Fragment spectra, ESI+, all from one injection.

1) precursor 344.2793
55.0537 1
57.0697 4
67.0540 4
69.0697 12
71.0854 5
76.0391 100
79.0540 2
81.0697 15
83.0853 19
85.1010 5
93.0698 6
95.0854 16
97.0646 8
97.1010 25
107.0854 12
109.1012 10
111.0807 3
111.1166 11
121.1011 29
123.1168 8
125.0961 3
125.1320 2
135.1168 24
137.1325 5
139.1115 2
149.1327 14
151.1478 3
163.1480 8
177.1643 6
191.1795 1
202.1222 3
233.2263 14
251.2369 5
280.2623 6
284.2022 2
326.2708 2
The ion is C19H38NO4+. Class: Carboxylic acids and derivatives. Confidence 1.00. Elutes at 19.3 min.
Peak assignments: 251.2369 = C17H31O+; 233.2263 = C17H29+; 177.1643 = C13H21+; 163.1480 = C12H19+; 149.1327 = C11H17+; 137.1325 = C10H17+; 135.1168 = C10H15+; 123.1168 = C9H15+; 121.1011 = C9H13+; 111.1166 = C8H15+; 109.1012 = C8H13+; 107.0854 = C8H11+; 97.1010 = C7H13+; 97.0646 = C6H9O+; 95.0854 = C7H11+; 93.0698 = C7H9+; 85.1010 = C6H13+; 83.0853 = C6H11+; 81.0697 = C6H9+; 76.0391 = C2H6NO2+; 71.0854 = C5H11+; 69.0697 = C5H9+; 67.0540 = C5H7+

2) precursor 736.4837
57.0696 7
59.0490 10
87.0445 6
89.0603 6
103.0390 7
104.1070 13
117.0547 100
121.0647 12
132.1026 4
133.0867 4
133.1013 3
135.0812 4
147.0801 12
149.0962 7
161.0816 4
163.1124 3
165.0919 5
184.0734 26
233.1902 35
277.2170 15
Ion C37H70NO13+, likely [M+NH4]+ of C37H66O13; structure open. Confidence 0.98. Elutes at 19.5 min.
Peak assignments: 277.2170 = C18H29O2+; 233.1902 = C16H25O+; 184.0734 = C9H12O4+•; 165.0919 = C10H13O2+; 161.0816 = C7H13O4+; 149.0962 = C10H13O+; 147.0801 = C10H11O+; 121.0647 = C8H9O+; 117.0547 = C5H9O3+; 103.0390 = C4H7O3+; 89.0603 = C4H9O2+; 87.0445 = C4H7O2+; 59.0490 = C3H7O+; 57.0696 = C4H9+
Chance of each structure for C37H66O13 [M+NH4]+: CCCCCCCCc1ccc(OCCOCCOCCOCCOCCOCCOCCOCCOCCOCCOCC(=O)OC)cc1 (21%); COC(=O)COCCOCCOCCOCCOCCOCCOCCOCCOCCOCCOc1ccc(C(C)(C)CC(C)(C)C)cc1 (in silico) (7%); not listed (72%)

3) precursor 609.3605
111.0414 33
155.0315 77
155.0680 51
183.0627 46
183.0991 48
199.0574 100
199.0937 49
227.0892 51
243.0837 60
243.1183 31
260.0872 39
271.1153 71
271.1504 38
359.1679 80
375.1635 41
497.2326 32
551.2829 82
Ion C31H54NaO10+, likely [M+Na]+ of C31H54O10; structure open. Confidence 0.95. Elutes at 19.6 min.
Peak assignments: 551.2829 = C27H44NaO10+; 375.1635 = C15H28NaO9+; 359.1679 = C15H28NaO8+; 271.1153 = C11H20NaO6+; 243.0837 = C9H16NaO6+; 227.0892 = C9H16NaO5+; 199.0937 = C8H16NaO4+; 199.0574 = C7H12NaO5+; 183.0991 = C8H16NaO3+; 183.0627 = C7H12NaO4+; 155.0680 = C6H12NaO3+; 155.0315 = C5H8NaO4+; 111.0414 = C4H8NaO2+
Chance of each structure for C31H54O10 [M+Na]+: CCCCCCCCc1ccc(OCCOCCOCCOCCOCCOCCOCCOCC(=O)OC)cc1 (16%); COC(=O)COCCOCCOCCOCCOCCOCCOCCOc1ccc(C(C)(C)CC(C)(C)C)cc1 (in silico) (7%); not listed (77%)

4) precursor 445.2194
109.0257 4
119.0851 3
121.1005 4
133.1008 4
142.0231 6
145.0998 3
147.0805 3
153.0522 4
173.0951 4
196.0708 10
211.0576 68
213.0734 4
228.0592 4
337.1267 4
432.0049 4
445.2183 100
Ion C23H34NaO7+, likely [M+Na]+ of C23H34O7; structure open. Confidence 0.93. Elutes at 19.7 min.
Peak assignments: 445.2183 = C23H34NaO7+ (precursor); 213.0734 = C8H14NaO5+; 211.0576 = C8H12NaO5+; 173.0951 = C12H13O+; 153.0522 = C6H10NaO3+; 147.0805 = C10H11O+; 133.1008 = C10H13+; 121.1005 = C9H13+; 119.0851 = C9H11+; 109.0257 = C4H6NaO2+

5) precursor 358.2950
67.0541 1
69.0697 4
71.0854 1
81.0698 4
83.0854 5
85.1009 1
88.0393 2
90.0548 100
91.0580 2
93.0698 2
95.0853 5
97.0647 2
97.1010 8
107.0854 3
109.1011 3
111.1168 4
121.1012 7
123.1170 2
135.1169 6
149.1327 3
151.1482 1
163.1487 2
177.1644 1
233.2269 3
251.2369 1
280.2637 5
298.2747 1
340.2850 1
The ion is C20H40NO4+. Class: Carboxylic acids and derivatives. Confidence 1.00. Elutes at 20.1 min.
Peak assignments: 280.2637 = C18H34NO+; 135.1169 = C10H15+; 121.1012 = C9H13+; 97.1010 = C7H13+; 95.0853 = C7H11+; 90.0548 = C3H8NO2+; 83.0854 = C6H11+

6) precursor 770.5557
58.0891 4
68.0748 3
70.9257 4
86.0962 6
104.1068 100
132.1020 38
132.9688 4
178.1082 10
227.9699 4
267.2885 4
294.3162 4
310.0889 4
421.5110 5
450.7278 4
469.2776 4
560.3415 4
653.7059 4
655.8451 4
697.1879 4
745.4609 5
Best ion formula, uncertain: C46H76NO8+. Elutes at 20.2 min.
Peak assignments: 294.3162 = C20H40N+; 178.1082 = C7H16NO4+; 132.1020 = C6H14NO2+; 104.1068 = C5H14NO+; 86.0962 = C5H12N+

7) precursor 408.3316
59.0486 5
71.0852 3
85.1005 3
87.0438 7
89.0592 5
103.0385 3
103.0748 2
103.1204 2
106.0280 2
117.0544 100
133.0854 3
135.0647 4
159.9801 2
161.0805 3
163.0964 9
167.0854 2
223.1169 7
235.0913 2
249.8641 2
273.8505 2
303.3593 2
Ion C21H46NO6+, likely [M+NH4]+ of C21H42O6; structure open. Class: Carboxylic acids and derivatives. Confidence 0.98. Elutes at 20.3 min.
Peak assignments: 223.1169 = C9H19O6+; 163.0964 = C7H15O4+; 135.0647 = C5H11O4+; 117.0544 = C5H9O3+; 87.0438 = C4H7O2+; 59.0486 = C3H7O+
Chance of each structure for C21H42O6 [M+NH4]+: methyl 2-[2-[2-(2-dodecoxyethoxy)ethoxy]ethoxy]acetate, CCCCCCCCCCCCOCCOCCOCCOCC(=O)OC (58%); not listed (42%)

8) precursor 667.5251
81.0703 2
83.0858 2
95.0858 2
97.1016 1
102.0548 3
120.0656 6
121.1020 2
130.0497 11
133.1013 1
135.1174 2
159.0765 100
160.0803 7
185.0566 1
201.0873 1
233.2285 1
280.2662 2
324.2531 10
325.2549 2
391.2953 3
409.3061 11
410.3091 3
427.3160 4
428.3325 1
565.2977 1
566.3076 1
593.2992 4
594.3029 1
Ion C38H71N2O7+, likely [M+H]+ of C38H70N2O7; structure open. Class: Carboxylic acids and derivatives. Confidence 0.98. Elutes at 20.6 min.
Peak assignments: 409.3061 = C23H41N2O4+; 324.2531 = C19H34NO3+; 159.0765 = C6H11N2O3+; 130.0497 = C5H8NO3+; 120.0656 = C4H10NO3+
Chance of each structure for C38H70N2O7 [M+H]+: COC(=O)C(CO)NC(=O)CNC(=O)CC(CCCCCCCCCCCC(C)C)OC(=O)CCC=CCCCCCCCC(C)C (30%); CC(C)CCCCCCCC=CCCC(=O)OC(CCCCCCCCCCCC(C)C)CC(=O)NCC(=O)NC(C(=O)O)C(C)O (in silico) (4%); not listed (66%)

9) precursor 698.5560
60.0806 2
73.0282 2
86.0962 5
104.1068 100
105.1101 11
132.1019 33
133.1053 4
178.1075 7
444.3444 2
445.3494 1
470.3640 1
Ion C40H76NO8+, likely [M+H]+ of C40H75NO8; structure open. Class: Glycerolipids. Confidence 0.94. Elutes at 20.7 min.
Peak assignments: 178.1075 = C7H16NO4+; 132.1019 = C6H14NO2+; 104.1068 = C5H14NO+; 86.0962 = C5H12N+

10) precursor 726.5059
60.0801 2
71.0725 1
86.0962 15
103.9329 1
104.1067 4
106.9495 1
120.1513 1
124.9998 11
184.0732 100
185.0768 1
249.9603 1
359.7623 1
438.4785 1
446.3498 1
PC 32:4, C40H72NO8P, [M+H]+; phosphatidylcholine by its class-specific fragments. Elutes at 21.8 min.
Peak assignments: 184.0732 = C5H15NO4P+; 124.9998 = C2H6O4P+; 86.0962 = C5H12N+

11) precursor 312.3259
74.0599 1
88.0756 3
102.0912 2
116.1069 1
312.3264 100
Ion C20H42NO+, likely [M+H]+ of C20H41NO; structure open. Class: Fatty Acyls. Confidence 0.99. Elutes at 22.1 min.
Peak assignments: 312.3264 = C20H42NO+ (precursor); 116.1069 = C6H14NO+; 102.0912 = C5H12NO+; 88.0756 = C4H10NO+; 74.0599 = C3H8NO+
Chance of each structure for C20H41NO [M+H]+: Icosanamide, CCCCCCCCCCCCCCCCCCCC(N)=O (50%); 3,7,11,15-tetramethylhexadecanamide, CC(C)CCCC(C)CCCC(C)CCCC(C)CC(N)=O (4%); not listed (46%)

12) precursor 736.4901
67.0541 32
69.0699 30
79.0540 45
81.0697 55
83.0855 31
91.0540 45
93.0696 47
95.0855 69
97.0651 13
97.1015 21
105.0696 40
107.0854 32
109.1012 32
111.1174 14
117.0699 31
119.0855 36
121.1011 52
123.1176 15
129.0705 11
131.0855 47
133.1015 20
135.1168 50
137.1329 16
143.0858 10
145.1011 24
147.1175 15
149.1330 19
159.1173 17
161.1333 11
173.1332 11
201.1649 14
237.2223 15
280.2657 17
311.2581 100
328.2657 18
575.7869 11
The ion is C41H71NO8P+. Class: Glycerophospholipids. Confidence 0.99. Elutes at 22.5 min.
Peak assignments: 311.2581 = C19H35O3+; 173.1332 = C13H17+; 161.1333 = C12H17+; 159.1173 = C12H15+; 149.1330 = C11H17+; 147.1175 = C11H15+; 145.1011 = C11H13+; 143.0858 = C11H11+; 137.1329 = C10H17+; 135.1168 = C10H15+; 133.1015 = C10H13+; 131.0855 = C10H11+; 129.0705 = C10H9+; 123.1176 = C9H15+; 121.1011 = C9H13+; 119.0855 = C9H11+; 117.0699 = C9H9+; 111.1174 = C8H15+; 109.1012 = C8H13+; 107.0854 = C8H11+; 105.0696 = C8H9+; 97.1015 = C7H13+; 97.0651 = C6H9O+; 95.0855 = C7H11+; 93.0696 = C7H9+; 91.0540 = C7H7+; 83.0855 = C6H11+; 81.0697 = C6H9+; 79.0540 = C6H7+; 69.0699 = C5H9+; 67.0541 = C5H7+

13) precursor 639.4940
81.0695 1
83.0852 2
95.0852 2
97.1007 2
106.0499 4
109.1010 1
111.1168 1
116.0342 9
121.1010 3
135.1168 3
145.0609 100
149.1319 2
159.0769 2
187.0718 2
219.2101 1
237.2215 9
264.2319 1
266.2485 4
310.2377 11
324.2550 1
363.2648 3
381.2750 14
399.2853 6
Ion C36H67N2O7+, likely [M+H]+ of C36H66N2O7; structure open. Class: Carboxylic acids and derivatives. Confidence 0.99. Elutes at 22.7 min.
Peak assignments: 399.2853 = C21H39N2O5+; 381.2750 = C21H37N2O4+; 310.2377 = C18H32NO3+; 266.2485 = C17H32NO+; 237.2215 = C16H29O+; 145.0609 = C5H9N2O3+; 116.0342 = C4H6NO3+
Chance of each structure for C36H66N2O7 [M+H]+: CC(C)CCCCCCCC=CCCC(=O)OC(CCCCCCCCCCC(C)C)CC(=O)NCC(=O)NC(CO)C(=O)O (50%); CCCCCC=CCCCCCCCC(=O)OC(CCCCCCCC)CCCCCCC(=O)NCC(=O)NC(CO)C(=O)O (14%); not listed (36%)

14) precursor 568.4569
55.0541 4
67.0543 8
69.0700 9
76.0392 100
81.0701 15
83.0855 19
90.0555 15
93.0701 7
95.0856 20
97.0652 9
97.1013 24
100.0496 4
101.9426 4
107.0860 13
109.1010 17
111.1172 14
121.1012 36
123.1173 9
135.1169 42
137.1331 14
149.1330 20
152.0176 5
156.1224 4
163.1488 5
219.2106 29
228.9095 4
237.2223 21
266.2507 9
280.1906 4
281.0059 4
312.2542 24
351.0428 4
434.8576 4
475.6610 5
Ion C33H62NO6+, likely [M+H]+ of C33H61NO6; structure open. Class: Carboxylic acids and derivatives. Confidence 0.97. Elutes at 22.8 min.
Peak assignments: 312.2542 = C18H34NO3+; 280.1906 = C16H26NO3+; 219.2106 = C16H27+; 163.1488 = C12H19+; 149.1330 = C11H17+; 137.1331 = C10H17+; 135.1169 = C10H15+; 123.1173 = C9H15+; 121.1012 = C9H13+; 111.1172 = C8H15+; 109.1010 = C8H13+; 107.0860 = C8H11+; 97.1013 = C7H13+; 97.0652 = C6H9O+; 95.0856 = C7H11+; 93.0701 = C7H9+; 90.0555 = C3H8NO2+; 83.0855 = C6H11+; 81.0701 = C6H9+; 76.0392 = C2H6NO2+; 69.0700 = C5H9+; 67.0543 = C5H7+; 55.0541 = C4H7+

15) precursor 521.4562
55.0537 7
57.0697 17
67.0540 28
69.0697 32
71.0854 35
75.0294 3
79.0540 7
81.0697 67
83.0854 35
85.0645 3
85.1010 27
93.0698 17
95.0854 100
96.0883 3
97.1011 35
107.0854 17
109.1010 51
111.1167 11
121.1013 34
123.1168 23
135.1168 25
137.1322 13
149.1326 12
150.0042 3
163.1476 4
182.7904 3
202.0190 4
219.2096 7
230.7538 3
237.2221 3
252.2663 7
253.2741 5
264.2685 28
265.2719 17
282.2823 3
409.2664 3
The ion is C33H61O4+. Class: Glycerolipids. Confidence 1.00. Elutes at 23.1 min.
Peak assignments: 163.1476 = C12H19+; 149.1326 = C11H17+; 137.1322 = C10H17+; 135.1168 = C10H15+; 123.1168 = C9H15+; 121.1013 = C9H13+; 111.1167 = C8H15+; 109.1010 = C8H13+; 107.0854 = C8H11+; 97.1011 = C7H13+; 95.0854 = C7H11+; 93.0698 = C7H9+; 85.1010 = C6H13+; 83.0854 = C6H11+; 81.0697 = C6H9+; 79.0540 = C6H7+; 71.0854 = C5H11+; 69.0697 = C5H9+; 67.0540 = C5H7+; 57.0697 = C4H9+; 55.0537 = C4H7+

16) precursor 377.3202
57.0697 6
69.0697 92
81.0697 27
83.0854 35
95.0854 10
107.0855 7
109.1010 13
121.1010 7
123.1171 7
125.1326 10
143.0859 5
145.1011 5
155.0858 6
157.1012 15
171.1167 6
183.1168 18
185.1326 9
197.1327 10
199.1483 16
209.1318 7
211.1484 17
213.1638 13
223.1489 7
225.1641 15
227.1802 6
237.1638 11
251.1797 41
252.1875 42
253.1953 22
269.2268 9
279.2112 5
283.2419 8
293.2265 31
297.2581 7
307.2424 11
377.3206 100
The ion is C28H41+. Class: Steroids and steroid derivatives. Confidence 1.00. Elutes at 23.1 min.
Peak assignments: 377.3206 = C28H41+ (precursor); 307.2424 = C23H31+; 297.2581 = C22H33+; 293.2265 = C22H29+; 283.2419 = C21H31+; 279.2112 = C21H27+; 269.2268 = C20H29+; 253.1953 = C19H25+; 252.1875 = C19H24+•; 251.1797 = C19H23+; 237.1638 = C18H21+; 227.1802 = C17H23+; 225.1641 = C17H21+; 223.1489 = C17H19+; 213.1638 = C16H21+; 211.1484 = C16H19+; 209.1318 = C16H17+; 199.1483 = C15H19+; 197.1327 = C15H17+; 185.1326 = C14H17+; 183.1168 = C14H15+; 171.1167 = C13H15+; 157.1012 = C12H13+; 155.0858 = C12H11+; 145.1011 = C11H13+; 143.0859 = C11H11+; 125.1326 = C9H17+; 123.1171 = C9H15+; 121.1010 = C9H13+; 109.1010 = C8H13+; 107.0855 = C8H11+; 95.0854 = C7H11+; 83.0854 = C6H11+; 81.0697 = C6H9+; 69.0697 = C5H9+; 57.0697 = C4H9+

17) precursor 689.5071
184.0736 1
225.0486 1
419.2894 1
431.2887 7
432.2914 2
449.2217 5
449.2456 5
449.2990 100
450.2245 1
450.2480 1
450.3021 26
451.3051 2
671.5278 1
Ion C38H70N2NaO7+, likely [M+Na]+ of C38H70N2O7; structure open. Class: Carboxylic acids and derivatives. Confidence 0.96. Elutes at 23.4 min.
Peak assignments: 449.2990 = C23H42N2NaO5+; 431.2887 = C23H40N2NaO4+
Chance of each structure for C38H70N2O7 [M+Na]+: COC(=O)C(CO)NC(=O)CNC(=O)CC(CCCCCCCCCCCC(C)C)OC(=O)CCC=CCCCCCCCC(C)C (30%); CCCCCC=CCCCCCCCC(=O)OC(CCCCCCCCC)CCCCCCCC(=O)NCC(=O)NC(CO)C(=O)O (12%); CC(C)CCCCCCCC=CCCC(=O)OC(CCCCCCCCCCCC(C)C)CC(=O)NCCC(=O)NC(CO)C(=O)O (in silico) (4%); not listed (54%)

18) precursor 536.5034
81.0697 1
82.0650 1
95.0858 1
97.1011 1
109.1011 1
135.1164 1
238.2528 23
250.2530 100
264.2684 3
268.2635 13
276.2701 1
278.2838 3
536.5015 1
Ion C34H66NO3+, likely [M+H-H2O]+ of C34H67NO4; structure open. Class: Sphingolipids. Confidence 0.96. Elutes at 23.4 min.
Peak assignments: 536.5015 = C34H66NO3+ (precursor); 268.2635 = C17H34NO+; 250.2530 = C17H32N+; 238.2528 = C16H32N+

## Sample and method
Source given for the study: environmental samples
Acquired on: Q Exactive
Preparation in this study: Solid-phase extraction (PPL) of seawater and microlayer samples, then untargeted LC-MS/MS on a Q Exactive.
Sample metadata: extract: solid-phase extraction (PPL); setting: seaspray mesocosm; material: total organic matter
Data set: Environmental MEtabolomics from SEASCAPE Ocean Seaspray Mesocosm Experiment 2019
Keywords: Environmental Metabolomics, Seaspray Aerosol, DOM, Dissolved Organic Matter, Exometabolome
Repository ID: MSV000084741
